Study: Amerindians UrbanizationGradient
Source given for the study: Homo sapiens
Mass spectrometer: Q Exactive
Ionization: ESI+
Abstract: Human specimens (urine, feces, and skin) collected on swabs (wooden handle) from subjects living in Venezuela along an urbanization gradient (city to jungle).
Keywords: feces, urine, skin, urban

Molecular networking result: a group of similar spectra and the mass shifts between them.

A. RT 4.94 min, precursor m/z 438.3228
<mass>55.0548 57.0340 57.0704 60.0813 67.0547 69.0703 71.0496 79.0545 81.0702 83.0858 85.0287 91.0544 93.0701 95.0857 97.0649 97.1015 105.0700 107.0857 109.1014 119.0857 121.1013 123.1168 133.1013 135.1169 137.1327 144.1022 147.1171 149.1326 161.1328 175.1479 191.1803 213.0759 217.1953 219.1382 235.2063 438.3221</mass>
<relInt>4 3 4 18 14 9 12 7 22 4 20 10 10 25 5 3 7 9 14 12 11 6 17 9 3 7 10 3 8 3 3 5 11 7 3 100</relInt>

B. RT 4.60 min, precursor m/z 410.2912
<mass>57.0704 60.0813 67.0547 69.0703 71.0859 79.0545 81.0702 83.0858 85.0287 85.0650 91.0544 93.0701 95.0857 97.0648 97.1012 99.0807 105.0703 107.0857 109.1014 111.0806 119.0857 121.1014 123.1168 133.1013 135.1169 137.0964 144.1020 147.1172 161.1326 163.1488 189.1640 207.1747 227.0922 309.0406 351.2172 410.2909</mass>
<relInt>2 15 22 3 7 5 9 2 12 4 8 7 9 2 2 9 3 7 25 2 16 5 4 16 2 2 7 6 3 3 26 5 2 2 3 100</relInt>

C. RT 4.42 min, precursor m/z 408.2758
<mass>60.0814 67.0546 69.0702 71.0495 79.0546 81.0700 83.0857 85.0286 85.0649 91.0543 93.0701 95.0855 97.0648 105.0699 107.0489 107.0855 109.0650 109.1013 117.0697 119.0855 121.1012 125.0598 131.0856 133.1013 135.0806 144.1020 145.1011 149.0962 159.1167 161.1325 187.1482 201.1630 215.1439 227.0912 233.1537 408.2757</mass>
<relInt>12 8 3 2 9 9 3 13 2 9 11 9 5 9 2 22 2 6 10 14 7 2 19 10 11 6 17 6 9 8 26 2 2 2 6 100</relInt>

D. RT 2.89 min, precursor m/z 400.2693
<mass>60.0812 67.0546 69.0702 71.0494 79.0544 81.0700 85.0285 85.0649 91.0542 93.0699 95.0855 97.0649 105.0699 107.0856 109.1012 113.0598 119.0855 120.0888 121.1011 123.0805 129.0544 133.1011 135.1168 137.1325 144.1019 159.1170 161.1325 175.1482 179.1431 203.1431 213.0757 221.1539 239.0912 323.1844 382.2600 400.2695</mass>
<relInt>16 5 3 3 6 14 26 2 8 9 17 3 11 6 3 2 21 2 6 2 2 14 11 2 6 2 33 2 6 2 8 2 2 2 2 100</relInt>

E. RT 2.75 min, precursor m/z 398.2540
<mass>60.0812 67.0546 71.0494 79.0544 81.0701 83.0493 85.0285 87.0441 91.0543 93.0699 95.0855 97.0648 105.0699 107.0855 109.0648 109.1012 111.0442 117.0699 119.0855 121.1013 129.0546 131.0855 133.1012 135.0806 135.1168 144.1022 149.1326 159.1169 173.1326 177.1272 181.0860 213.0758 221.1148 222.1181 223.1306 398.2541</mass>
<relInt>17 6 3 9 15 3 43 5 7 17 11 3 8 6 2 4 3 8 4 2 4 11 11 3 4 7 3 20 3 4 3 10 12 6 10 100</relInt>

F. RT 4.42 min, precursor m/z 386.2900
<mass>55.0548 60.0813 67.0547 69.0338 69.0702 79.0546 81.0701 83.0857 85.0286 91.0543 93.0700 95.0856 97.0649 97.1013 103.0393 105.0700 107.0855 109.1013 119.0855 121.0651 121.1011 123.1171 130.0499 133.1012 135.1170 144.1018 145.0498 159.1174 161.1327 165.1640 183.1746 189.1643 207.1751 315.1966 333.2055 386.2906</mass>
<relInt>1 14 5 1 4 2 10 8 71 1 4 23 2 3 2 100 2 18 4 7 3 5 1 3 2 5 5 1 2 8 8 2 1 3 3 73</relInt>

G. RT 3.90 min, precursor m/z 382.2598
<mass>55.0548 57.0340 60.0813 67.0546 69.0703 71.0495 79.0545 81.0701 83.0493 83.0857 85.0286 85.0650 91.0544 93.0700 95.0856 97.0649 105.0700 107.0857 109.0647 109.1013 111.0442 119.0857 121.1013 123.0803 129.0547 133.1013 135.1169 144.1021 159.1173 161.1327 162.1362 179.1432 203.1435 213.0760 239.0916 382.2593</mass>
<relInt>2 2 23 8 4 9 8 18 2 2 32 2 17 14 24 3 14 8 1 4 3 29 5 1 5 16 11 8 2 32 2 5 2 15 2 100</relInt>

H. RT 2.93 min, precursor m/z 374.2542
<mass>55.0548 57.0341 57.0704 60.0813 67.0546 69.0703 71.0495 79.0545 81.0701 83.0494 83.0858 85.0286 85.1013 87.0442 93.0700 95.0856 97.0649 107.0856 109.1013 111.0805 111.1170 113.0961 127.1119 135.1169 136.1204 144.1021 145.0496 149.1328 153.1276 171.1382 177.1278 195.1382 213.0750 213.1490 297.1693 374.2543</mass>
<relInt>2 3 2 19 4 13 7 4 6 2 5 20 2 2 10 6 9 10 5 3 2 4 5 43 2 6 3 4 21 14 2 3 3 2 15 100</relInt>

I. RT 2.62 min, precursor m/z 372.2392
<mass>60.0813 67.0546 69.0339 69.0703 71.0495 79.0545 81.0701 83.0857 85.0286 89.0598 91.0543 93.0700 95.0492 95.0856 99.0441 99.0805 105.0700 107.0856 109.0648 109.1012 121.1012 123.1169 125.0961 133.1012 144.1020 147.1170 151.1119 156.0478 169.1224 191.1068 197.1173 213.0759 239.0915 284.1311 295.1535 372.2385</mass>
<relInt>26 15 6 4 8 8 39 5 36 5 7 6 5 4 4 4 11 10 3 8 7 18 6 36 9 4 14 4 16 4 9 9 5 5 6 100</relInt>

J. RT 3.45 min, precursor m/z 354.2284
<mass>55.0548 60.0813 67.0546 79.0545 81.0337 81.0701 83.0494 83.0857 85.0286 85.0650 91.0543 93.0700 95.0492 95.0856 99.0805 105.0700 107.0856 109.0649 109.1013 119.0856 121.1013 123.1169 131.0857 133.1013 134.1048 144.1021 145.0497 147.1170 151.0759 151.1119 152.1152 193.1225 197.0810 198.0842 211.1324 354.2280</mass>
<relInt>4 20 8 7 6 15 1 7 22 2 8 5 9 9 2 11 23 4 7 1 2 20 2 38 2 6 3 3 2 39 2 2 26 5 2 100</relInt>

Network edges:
G to D: +18.0096, +H2O
G to A: +56.0630, +C4H8
G to B: +28.0315, +C2H4
G to C: +26.0160, +C2H2
G to E: +15.9942, +O
J to G: +28.0313, +C2H4
G to F: +4.0302, +H4
H to D: +26.0151, +C2H2
I to D: +28.0301, +C2H4

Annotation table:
G: CAR 14:3;O, C21H35NO5, [M+H]+; acylcarnitine by its class-specific fragments. Only the carbons, unsaturation and extra oxygens of the chain are known.
D: CAR 14:2;O2, C21H37NO6, [M+H]+; acylcarnitine by its class-specific fragments. Only the carbons, unsaturation and extra oxygens of the chain are known.
A: Fragments are those of a acylcarnitine. Mass fits CAR 18:3;O, C25H43NO5, as [M+H]+.
B: Fragments are those of a acylcarnitine. Mass fits CAR 16:3;O, C23H39NO5, as [M+H]+. Only the carbons, unsaturation and extra oxygens of the chain are known.
C: acylcarnitine; CAR 16:4;O; C23H37NO5; [M+H]+.
E: Lipid: CAR 14:3;O2 (C21H35NO6, [M+H]+).
J: Fragment formulas: 197.0810 C10H13O4+, 151.1119 C10H15O+, 133.1013 C10H13+, 107.0856 C8H11+. Level 3: CAR 12:3;O | C19H31NO5 | [M+H]+.
F: acylcarnitine; CAR 14:1;O; C21H39NO5; [M+H]+. The places of the oxygens and of any double bond are not determined.
H: Main product ions: 153.1276 C10H17O+, 135.1169 C10H15+. CAR 12:1;O2, C19H35NO6, [M+H]+; acylcarnitine by its class-specific fragments.
I: Lipid: CAR 12:2;O2 (C19H33NO6, [M+H]+).
